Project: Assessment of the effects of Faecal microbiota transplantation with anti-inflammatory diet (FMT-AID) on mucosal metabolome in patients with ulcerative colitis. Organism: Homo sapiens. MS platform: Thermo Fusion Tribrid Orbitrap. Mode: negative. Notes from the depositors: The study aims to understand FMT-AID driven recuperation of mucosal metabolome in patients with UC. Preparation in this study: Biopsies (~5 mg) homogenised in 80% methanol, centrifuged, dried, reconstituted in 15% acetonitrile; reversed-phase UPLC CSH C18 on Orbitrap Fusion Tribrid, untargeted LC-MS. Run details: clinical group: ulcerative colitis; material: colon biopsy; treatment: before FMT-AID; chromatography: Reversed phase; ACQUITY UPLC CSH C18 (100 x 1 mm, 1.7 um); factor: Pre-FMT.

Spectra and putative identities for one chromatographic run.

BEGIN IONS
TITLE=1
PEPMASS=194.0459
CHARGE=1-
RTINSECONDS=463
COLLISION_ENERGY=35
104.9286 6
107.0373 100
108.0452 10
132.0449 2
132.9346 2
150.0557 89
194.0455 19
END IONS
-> N-Acetyl Mesalazine, CC(=O)Nc1ccc(O)c(C(=O)O)c1; C9H9NO4, [M-H]-. No standard was run.
Chance of each structure for C9H9NO4 [M-H]-: 0.96 N-Acetyl Mesalazine, CC(=O)Nc1ccc(O)c(C(=O)O)c1; 0.04 other
Fragment ions: 107.0373: C6H5NO-•; 108.0452: C6H6NO- (loss of C3H2O3); 150.0557: C8H8NO2- (loss of CO2); 194.0455: C9H8NO4- precursor

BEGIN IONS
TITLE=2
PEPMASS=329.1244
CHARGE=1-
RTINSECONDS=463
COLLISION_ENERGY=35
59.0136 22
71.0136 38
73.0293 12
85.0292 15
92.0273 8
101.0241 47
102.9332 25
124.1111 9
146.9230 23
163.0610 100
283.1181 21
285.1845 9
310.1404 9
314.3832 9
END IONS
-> The ion is C15H21O8-.
Fragment ions: 59.0136: C2H3O2-; 71.0136: C3H3O2-; 73.0293: C3H5O2-; 85.0292: C4H5O2-; 101.0241: C4H5O3-; 163.0610: C6H11O5- (loss of C9H10O3); 283.1181: C14H19O6- (loss of CH2O2)

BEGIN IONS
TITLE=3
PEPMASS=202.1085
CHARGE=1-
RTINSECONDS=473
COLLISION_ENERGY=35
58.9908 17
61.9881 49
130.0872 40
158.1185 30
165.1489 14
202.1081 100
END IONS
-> The ion is C9H16NO4-.
Fragment ions: 130.0872: C6H12NO2- (loss of C3H4O2); 158.1185: C8H16NO2- (loss of CO2); 202.1081: C9H16NO4- precursor

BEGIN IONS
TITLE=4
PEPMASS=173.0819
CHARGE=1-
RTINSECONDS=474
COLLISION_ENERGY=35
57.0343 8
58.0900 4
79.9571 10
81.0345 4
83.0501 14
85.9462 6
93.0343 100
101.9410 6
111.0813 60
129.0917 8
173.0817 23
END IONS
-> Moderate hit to Suberic acid, O=C(O)CCCCCCC(=O)O; C8H14O4 as [M-H]-. The formula is firmer than the structure.
Fragment ions: 57.0343: C3H5O- (loss of C5H8O3); 81.0345: C5H5O- (loss of C3H8O3); 83.0501: C5H7O- (loss of C3H6O3); 93.0343: C6H5O- (loss of C2H8O3); 111.0813: C7H11O- (loss of CH2O3); 129.0917: C7H13O2- (loss of CO2); 173.0817: C8H13O4- precursor

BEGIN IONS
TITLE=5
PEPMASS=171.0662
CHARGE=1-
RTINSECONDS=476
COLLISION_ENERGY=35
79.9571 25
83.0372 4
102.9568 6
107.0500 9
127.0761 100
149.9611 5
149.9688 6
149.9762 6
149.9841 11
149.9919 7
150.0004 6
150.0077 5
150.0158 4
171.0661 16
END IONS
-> Likely formula C8H12O4 ([M-H]-, ion C8H11O4-).
Chance of each structure for C8H12O4 [M-H]-: 0.07 1,4-Cyclohexanedicarboxylic acid, O=C(O)C1CCC(C(=O)O)CC1; 0.05 2-(1-Methylethylidene)pentanedioic acid, CC(C)=C(CCC(=O)O)C(=O)O; 0.05 2,3-dimethylhex-2-enedioic acid, CC(CCC(=O)O)=C(C)C(=O)O; 0.83 other
Fragment ions: 107.0500: C7H7O- (loss of CH2O2 + H2O); 127.0761: C7H11O2- (loss of CO2); 171.0661: C8H11O4- precursor

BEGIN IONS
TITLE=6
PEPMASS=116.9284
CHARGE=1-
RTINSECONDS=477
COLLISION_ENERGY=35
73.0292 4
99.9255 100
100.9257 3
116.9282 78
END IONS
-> Unassigned.

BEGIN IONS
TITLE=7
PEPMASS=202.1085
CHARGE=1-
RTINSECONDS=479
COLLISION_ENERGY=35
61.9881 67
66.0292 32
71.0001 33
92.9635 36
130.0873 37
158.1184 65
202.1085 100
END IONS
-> The ion is C9H16NO4-.
Fragment ions: 130.0873: C6H12NO2- (loss of C3H4O2); 158.1184: C8H16NO2- (loss of CO2); 202.1085: C9H16NO4- precursor

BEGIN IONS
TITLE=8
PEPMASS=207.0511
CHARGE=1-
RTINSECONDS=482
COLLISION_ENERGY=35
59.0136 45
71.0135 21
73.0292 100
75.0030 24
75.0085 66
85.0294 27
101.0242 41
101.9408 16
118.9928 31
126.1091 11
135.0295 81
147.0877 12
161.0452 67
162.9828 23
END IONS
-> The ion is C7H11O7-.
Fragment ions: 59.0136: C2H3O2- (loss of C5H8O5); 71.0135: C3H3O2- (loss of C4H8O5); 73.0292: C3H5O2- (loss of C4H6O5); 75.0085: C2H3O3- (loss of C5H8O4); 85.0294: C4H5O2- (loss of C3H6O5); 101.0242: C4H5O3- (loss of C3H6O4); 135.0295: C4H7O5- (loss of C3H4O2); 161.0452: C6H9O5- (loss of CH2O2)

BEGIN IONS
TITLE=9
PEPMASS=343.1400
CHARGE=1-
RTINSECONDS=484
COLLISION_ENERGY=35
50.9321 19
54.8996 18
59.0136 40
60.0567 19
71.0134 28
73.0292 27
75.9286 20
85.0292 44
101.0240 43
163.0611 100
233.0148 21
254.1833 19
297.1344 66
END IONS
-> The ion is C16H23O8-.
Fragment ions: 59.0136: C2H3O2-; 71.0134: C3H3O2-; 73.0292: C3H5O2-; 85.0292: C4H5O2-; 101.0240: C4H5O3-; 163.0611: C6H11O5- (loss of C10H12O3); 297.1344: C15H21O6- (loss of CH2O2)

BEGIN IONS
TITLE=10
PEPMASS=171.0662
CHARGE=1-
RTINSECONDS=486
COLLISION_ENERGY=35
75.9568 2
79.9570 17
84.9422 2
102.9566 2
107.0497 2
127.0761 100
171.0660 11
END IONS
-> Likely formula C8H12O4 ([M-H]-, ion C8H11O4-).
Chance of each structure for C8H12O4 [M-H]-: 0.23 1,4-Cyclohexanedicarboxylic acid, O=C(O)C1CCC(C(=O)O)CC1; 0.07 1,2-Cyclohexanedicarboxylic acid, O=C(O)C1CCCCC1C(=O)O; 0.06 1,3-Cyclohexanedicarboxylic acid, O=C(O)C1CCCC(C(=O)O)C1; 0.03 cyclohexane-1,1-dicarboxylic acid, O=C(O)C1(C(=O)O)CCCCC1; 0.61 other
Fragment ions: 127.0761: C7H11O2- (loss of CO2); 171.0660: C8H11O4- precursor

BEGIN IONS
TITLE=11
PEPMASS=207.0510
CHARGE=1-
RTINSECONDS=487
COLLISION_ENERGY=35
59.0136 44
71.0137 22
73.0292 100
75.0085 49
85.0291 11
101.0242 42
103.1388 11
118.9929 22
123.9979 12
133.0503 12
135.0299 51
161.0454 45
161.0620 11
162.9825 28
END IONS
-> The ion is C7H11O7-.
Fragment ions: 59.0136: C2H3O2- (loss of C5H8O5); 71.0137: C3H3O2- (loss of C4H8O5); 73.0292: C3H5O2- (loss of C4H6O5); 75.0085: C2H3O3- (loss of C5H8O4); 85.0291: C4H5O2- (loss of C3H6O5); 101.0242: C4H5O3- (loss of C3H6O4); 133.0503: C5H9O4- (loss of C2H2O3); 135.0299: C4H7O5- (loss of C3H4O2); 161.0454: C6H9O5- (loss of CH2O2)

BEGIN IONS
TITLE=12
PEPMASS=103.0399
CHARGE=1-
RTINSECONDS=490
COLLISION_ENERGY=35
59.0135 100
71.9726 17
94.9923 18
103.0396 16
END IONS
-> The ion is C4H7O3-.
Fragment ions: 59.0135: C2H3O2- (loss of C2H4O); 103.0396: C4H7O3- precursor

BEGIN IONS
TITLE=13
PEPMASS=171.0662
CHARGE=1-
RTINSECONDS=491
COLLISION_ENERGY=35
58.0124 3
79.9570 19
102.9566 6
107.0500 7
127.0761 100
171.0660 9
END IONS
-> Likely formula C8H12O4 ([M-H]-, ion C8H11O4-).
Chance of each structure for C8H12O4 [M-H]-: 0.23 1,4-Cyclohexanedicarboxylic acid, O=C(O)C1CCC(C(=O)O)CC1; 0.07 1,2-Cyclohexanedicarboxylic acid, O=C(O)C1CCCCC1C(=O)O; 0.06 1,3-Cyclohexanedicarboxylic acid, O=C(O)C1CCCC(C(=O)O)C1; 0.03 cyclohexane-1,1-dicarboxylic acid, O=C(O)C1(C(=O)O)CCCCC1; 0.61 other
Fragment ions: 107.0500: C7H7O- (loss of CH2O2 + H2O); 127.0761: C7H11O2- (loss of CO2); 171.0660: C8H11O4- precursor

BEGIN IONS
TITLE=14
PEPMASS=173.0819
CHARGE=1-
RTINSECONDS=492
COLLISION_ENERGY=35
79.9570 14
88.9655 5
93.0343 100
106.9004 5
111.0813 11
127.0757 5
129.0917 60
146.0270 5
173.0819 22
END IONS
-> The ion is C8H13O4-.
Fragment ions: 93.0343: C6H5O- (loss of C2H8O3); 111.0813: C7H11O- (loss of CH2O3); 127.0757: C7H11O2- (loss of CH2O2); 129.0917: C7H13O2- (loss of CO2); 173.0819: C8H13O4- precursor

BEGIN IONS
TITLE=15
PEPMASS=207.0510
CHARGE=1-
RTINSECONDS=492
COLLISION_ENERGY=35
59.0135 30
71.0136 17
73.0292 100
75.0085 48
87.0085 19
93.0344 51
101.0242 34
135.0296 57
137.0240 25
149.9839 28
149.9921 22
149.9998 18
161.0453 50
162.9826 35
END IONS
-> The ion is C7H11O7-.
Fragment ions: 59.0135: C2H3O2- (loss of C5H8O5); 71.0136: C3H3O2- (loss of C4H8O5); 73.0292: C3H5O2- (loss of C4H6O5); 75.0085: C2H3O3- (loss of C5H8O4); 87.0085: C3H3O3- (loss of C4H8O4); 93.0344: C6H5O- (loss of CH6O6); 101.0242: C4H5O3- (loss of C3H6O4); 135.0296: C4H7O5- (loss of C3H4O2); 161.0453: C6H9O5- (loss of CH2O2)

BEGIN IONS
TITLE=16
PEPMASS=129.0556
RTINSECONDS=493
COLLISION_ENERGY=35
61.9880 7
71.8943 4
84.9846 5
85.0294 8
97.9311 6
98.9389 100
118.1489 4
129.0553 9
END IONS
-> Unknown.

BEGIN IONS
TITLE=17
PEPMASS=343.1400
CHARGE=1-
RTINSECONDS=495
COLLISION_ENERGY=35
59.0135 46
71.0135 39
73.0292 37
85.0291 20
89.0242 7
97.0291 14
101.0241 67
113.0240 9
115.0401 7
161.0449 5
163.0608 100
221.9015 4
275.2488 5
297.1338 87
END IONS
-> The ion is C16H23O8-.
Fragment ions: 59.0135: C2H3O2-; 71.0135: C3H3O2-; 73.0292: C3H5O2-; 85.0291: C4H5O2-; 89.0242: C3H5O3-; 97.0291: C5H5O2-; 101.0241: C4H5O3-; 113.0240: C5H5O3-; 115.0401: C5H7O3-; 161.0449: C6H9O5- (loss of C10H14O3); 163.0608: C6H11O5- (loss of C10H12O3); 297.1338: C15H21O6- (loss of CH2O2)

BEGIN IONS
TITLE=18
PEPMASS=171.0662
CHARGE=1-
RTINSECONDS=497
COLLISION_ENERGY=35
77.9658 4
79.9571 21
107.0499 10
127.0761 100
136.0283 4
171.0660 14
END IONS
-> Likely formula C8H12O4 ([M-H]-, ion C8H11O4-).
Chance of each structure for C8H12O4 [M-H]-: 0.23 1,4-Cyclohexanedicarboxylic acid, O=C(O)C1CCC(C(=O)O)CC1; 0.07 1,2-Cyclohexanedicarboxylic acid, O=C(O)C1CCCCC1C(=O)O; 0.06 1,3-Cyclohexanedicarboxylic acid, O=C(O)C1CCCC(C(=O)O)C1; 0.03 cyclohexane-1,1-dicarboxylic acid, O=C(O)C1(C(=O)O)CCCCC1; 0.61 other
Fragment ions: 107.0499: C7H7O- (loss of CH2O2 + H2O); 127.0761: C7H11O2- (loss of CO2); 171.0660: C8H11O4- precursor

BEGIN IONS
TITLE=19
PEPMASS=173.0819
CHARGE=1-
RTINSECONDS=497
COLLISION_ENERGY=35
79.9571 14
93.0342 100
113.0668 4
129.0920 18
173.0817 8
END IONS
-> The ion is C8H13O4-.
Fragment ions: 93.0342: C6H5O- (loss of C2H8O3); 129.0920: C7H13O2- (loss of CO2); 173.0817: C8H13O4- precursor

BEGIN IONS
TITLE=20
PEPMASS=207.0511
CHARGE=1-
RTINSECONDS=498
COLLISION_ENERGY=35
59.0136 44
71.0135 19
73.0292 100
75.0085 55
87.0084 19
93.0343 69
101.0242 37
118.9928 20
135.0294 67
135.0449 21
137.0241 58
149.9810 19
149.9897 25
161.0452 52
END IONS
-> The ion is C7H11O7-.
Fragment ions: 59.0136: C2H3O2- (loss of C5H8O5); 71.0135: C3H3O2- (loss of C4H8O5); 73.0292: C3H5O2- (loss of C4H6O5); 75.0085: C2H3O3- (loss of C5H8O4); 87.0084: C3H3O3- (loss of C4H8O4); 93.0343: C6H5O- (loss of CH6O6); 101.0242: C4H5O3- (loss of C3H6O4); 135.0294: C4H7O5- (loss of C3H4O2); 161.0452: C6H9O5- (loss of CH2O2)

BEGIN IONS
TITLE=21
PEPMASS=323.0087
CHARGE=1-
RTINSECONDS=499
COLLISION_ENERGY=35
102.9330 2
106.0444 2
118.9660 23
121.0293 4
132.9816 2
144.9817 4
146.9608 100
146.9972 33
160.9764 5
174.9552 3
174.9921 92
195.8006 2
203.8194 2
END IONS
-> Unassigned.

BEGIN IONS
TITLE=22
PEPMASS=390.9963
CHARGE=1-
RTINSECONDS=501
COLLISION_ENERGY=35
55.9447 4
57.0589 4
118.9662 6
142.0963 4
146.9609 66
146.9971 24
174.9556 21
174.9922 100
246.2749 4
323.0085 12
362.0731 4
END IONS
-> Unassigned.

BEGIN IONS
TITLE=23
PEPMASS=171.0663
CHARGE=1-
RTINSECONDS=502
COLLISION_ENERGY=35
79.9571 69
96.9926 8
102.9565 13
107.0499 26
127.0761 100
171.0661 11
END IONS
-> Likely formula C8H12O4 ([M-H]-, ion C8H11O4-).
Chance of each structure for C8H12O4 [M-H]-: 0.23 1,4-Cyclohexanedicarboxylic acid, O=C(O)C1CCC(C(=O)O)CC1; 0.07 1,2-Cyclohexanedicarboxylic acid, O=C(O)C1CCCCC1C(=O)O; 0.06 1,3-Cyclohexanedicarboxylic acid, O=C(O)C1CCCC(C(=O)O)C1; 0.03 cyclohexane-1,1-dicarboxylic acid, O=C(O)C1(C(=O)O)CCCCC1; 0.61 other
Fragment ions: 96.9926: C4HO3- (loss of C4H10O); 107.0499: C7H7O- (loss of CH2O2 + H2O); 127.0761: C7H11O2- (loss of CO2); 171.0661: C8H11O4- precursor

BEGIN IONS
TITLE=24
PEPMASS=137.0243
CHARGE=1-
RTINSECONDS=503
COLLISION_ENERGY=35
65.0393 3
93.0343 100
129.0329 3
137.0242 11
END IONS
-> Likely formula C7H6O3 ([M-H]-, ion C7H5O3-).
Chance of each structure for C7H6O3 [M-H]-: 0.34 Salicylic acid, O=C(O)c1ccccc1O; 0.06 4-Hydroxybenzoic acid, O=C(O)c1ccc(O)cc1; 0.04 3-hydroxybenzoic acid, O=C(O)c1cccc(O)c1; 0.56 other
Fragment ions: 93.0343: C6H5O- (loss of CO2); 137.0242: C7H5O3- precursor

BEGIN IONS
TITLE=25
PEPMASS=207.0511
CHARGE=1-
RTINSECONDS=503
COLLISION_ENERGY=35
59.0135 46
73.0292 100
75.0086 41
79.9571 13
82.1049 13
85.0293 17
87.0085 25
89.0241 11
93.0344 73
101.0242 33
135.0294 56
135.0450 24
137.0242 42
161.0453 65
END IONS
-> The ion is C7H11O7-.
Fragment ions: 59.0135: C2H3O2- (loss of C5H8O5); 73.0292: C3H5O2- (loss of C4H6O5); 75.0086: C2H3O3- (loss of C5H8O4); 85.0293: C4H5O2- (loss of C3H6O5); 87.0085: C3H3O3- (loss of C4H8O4); 89.0241: C3H5O3- (loss of C4H6O4); 93.0344: C6H5O- (loss of CH6O6); 101.0242: C4H5O3- (loss of C3H6O4); 135.0294: C4H7O5- (loss of C3H4O2); 161.0453: C6H9O5- (loss of CH2O2)

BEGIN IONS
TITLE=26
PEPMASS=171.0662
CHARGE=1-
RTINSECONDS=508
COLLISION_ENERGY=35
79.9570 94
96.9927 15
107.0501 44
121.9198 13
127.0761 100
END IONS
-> Likely formula C8H12O4 ([M-H]-, ion C8H11O4-).
Chance of each structure for C8H12O4 [M-H]-: 0.23 1,4-Cyclohexanedicarboxylic acid, O=C(O)C1CCC(C(=O)O)CC1; 0.07 1,2-Cyclohexanedicarboxylic acid, O=C(O)C1CCCCC1C(=O)O; 0.06 1,3-Cyclohexanedicarboxylic acid, O=C(O)C1CCCC(C(=O)O)C1; 0.03 cyclohexane-1,1-dicarboxylic acid, O=C(O)C1(C(=O)O)CCCCC1; 0.61 other
Fragment ions: 96.9927: C4HO3- (loss of C4H10O); 107.0501: C7H7O- (loss of CH2O2 + H2O); 127.0761: C7H11O2- (loss of CO2)

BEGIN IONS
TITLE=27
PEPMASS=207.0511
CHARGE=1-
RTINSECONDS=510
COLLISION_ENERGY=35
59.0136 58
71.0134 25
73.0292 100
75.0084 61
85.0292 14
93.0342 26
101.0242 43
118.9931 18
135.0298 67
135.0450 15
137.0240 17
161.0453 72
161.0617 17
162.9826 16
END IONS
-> The ion is C7H11O7-.
Fragment ions: 59.0136: C2H3O2- (loss of C5H8O5); 71.0134: C3H3O2- (loss of C4H8O5); 73.0292: C3H5O2- (loss of C4H6O5); 75.0084: C2H3O3- (loss of C5H8O4); 85.0292: C4H5O2- (loss of C3H6O5); 93.0342: C6H5O- (loss of CH6O6); 101.0242: C4H5O3- (loss of C3H6O4); 135.0298: C4H7O5- (loss of C3H4O2); 161.0453: C6H9O5- (loss of CH2O2)

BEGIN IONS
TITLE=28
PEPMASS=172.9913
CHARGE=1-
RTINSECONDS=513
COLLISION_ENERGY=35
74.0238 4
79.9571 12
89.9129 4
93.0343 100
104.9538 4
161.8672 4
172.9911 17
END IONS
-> Likely formula C6H6O4S ([M-H]-, ion C6H5O4S-).
Chance of each structure for C6H6O4S [M-H]-: 0.14 O-phenolsulfonic acid, O=S(=O)(O)c1ccccc1O; 0.09 Phenylsulfate, O=S(=O)(O)Oc1ccccc1; 0.06 m-Phenolsulfonic acid, O=S(=O)(O)c1cccc(O)c1; 0.05 Phenolsulfonic acid, O=S(=O)(O)c1ccc(O)cc1; 0.66 other
Fragment ions: 93.0343: C6H5O- (loss of SO3); 172.9911: C6H5O4S- precursor

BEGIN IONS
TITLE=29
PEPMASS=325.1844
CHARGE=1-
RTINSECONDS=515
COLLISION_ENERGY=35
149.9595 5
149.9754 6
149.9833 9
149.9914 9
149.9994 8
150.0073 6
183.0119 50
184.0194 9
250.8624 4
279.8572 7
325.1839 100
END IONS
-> Likely formula C18H30O3S ([M-H]-, ion C18H29O3S-).
Chance of each structure for C18H30O3S [M-H]-: 0.30 Dodecylbenzenesulfonic acid, CCCCCCCCCCCCc1ccc(S(=O)(=O)O)cc1; 0.14 4-dodecan-2-ylbenzenesulfonic acid, CCCCCCCCCCC(C)c1ccc(S(=O)(=O)O)cc1; 0.12 4-dodecan-3-ylbenzenesulfonic acid, CCCCCCCCCC(CC)c1ccc(S(=O)(=O)O)cc1; 0.05 4-dodecan-4-ylbenzenesulfonic acid, CCCCCCCCC(CCC)c1ccc(S(=O)(=O)O)cc1; 0.03 4-dodecan-6-ylbenzenesulfonic acid, CCCCCCC(CCCCC)c1ccc(S(=O)(=O)O)cc1; 0.36 other
Fragment ions: 183.0119: C8H7O3S- (loss of C10H22); 184.0194: C8H8O3S-•; 325.1839: C18H29O3S- precursor

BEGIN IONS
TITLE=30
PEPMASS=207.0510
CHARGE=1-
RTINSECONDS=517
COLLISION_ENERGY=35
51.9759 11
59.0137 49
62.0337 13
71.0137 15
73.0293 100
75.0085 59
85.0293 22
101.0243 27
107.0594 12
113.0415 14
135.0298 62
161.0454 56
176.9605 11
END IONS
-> The ion is C7H11O7-.
Fragment ions: 59.0137: C2H3O2- (loss of C5H8O5); 71.0137: C3H3O2- (loss of C4H8O5); 73.0293: C3H5O2- (loss of C4H6O5); 75.0085: C2H3O3- (loss of C5H8O4); 85.0293: C4H5O2- (loss of C3H6O5); 101.0243: C4H5O3- (loss of C3H6O4); 135.0298: C4H7O5- (loss of C3H4O2); 161.0454: C6H9O5- (loss of CH2O2)

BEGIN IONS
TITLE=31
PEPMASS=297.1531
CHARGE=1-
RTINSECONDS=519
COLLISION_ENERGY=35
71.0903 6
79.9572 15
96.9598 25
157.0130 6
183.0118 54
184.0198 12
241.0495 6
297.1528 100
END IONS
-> Likely formula C16H26O3S ([M-H]-, ion C16H25O3S-).
Chance of each structure for C16H26O3S [M-H]-: 0.17 4-decan-3-ylbenzenesulfonic acid, CCCCCCCC(CC)c1ccc(S(=O)(=O)O)cc1; 0.07 4-decan-2-ylbenzenesulfonic acid, CCCCCCCCC(C)c1ccc(S(=O)(=O)O)cc1; 0.05 4-decylbenzenesulfonic acid, CCCCCCCCCCc1ccc(S(=O)(=O)O)cc1; 0.04 4-decan-5-ylbenzenesulfonic acid, CCCCCC(CCCC)c1ccc(S(=O)(=O)O)cc1; 0.04 C10-LAS, CCCCCCC(CCC)c1ccc(S(=O)(=O)O)cc1; 0.63 other
Fragment ions: 183.0118: C8H7O3S- (loss of C8H18); 184.0198: C8H8O3S-•; 297.1528: C16H25O3S- precursor

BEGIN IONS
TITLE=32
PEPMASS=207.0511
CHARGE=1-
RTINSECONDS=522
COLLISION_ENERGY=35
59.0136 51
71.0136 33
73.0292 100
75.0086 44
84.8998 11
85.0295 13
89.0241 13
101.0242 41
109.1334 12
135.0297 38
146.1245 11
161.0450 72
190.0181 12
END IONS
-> The ion is C7H11O7-.
Fragment ions: 59.0136: C2H3O2- (loss of C5H8O5); 71.0136: C3H3O2- (loss of C4H8O5); 73.0292: C3H5O2- (loss of C4H6O5); 75.0086: C2H3O3- (loss of C5H8O4); 85.0295: C4H5O2- (loss of C3H6O5); 89.0241: C3H5O3- (loss of C4H6O4); 101.0242: C4H5O3- (loss of C3H6O4); 135.0297: C4H7O5- (loss of C3H4O2); 161.0450: C6H9O5- (loss of CH2O2)

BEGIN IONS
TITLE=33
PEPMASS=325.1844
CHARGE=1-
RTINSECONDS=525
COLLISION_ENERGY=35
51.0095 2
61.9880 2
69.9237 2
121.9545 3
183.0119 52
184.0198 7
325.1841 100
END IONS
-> Likely formula C18H30O3S ([M-H]-, ion C18H29O3S-). Class: Benzene and substituted derivatives.
Chance of each structure for C18H30O3S [M-H]-: 0.17 4-dodecan-3-ylbenzenesulfonic acid, CCCCCCCCCC(CC)c1ccc(S(=O)(=O)O)cc1; 0.12 4-dodecan-6-ylbenzenesulfonic acid, CCCCCCC(CCCCC)c1ccc(S(=O)(=O)O)cc1; 0.06 4-dodecan-2-ylbenzenesulfonic acid, CCCCCCCCCCC(C)c1ccc(S(=O)(=O)O)cc1; 0.05 Dodecylbenzenesulfonic acid, CCCCCCCCCCCCc1ccc(S(=O)(=O)O)cc1; 0.60 other
Fragment ions: 51.0095: H3O3-; 183.0119: C8H7O3S- (loss of C10H22); 184.0198: C8H8O3S-•; 325.1841: C18H29O3S- precursor
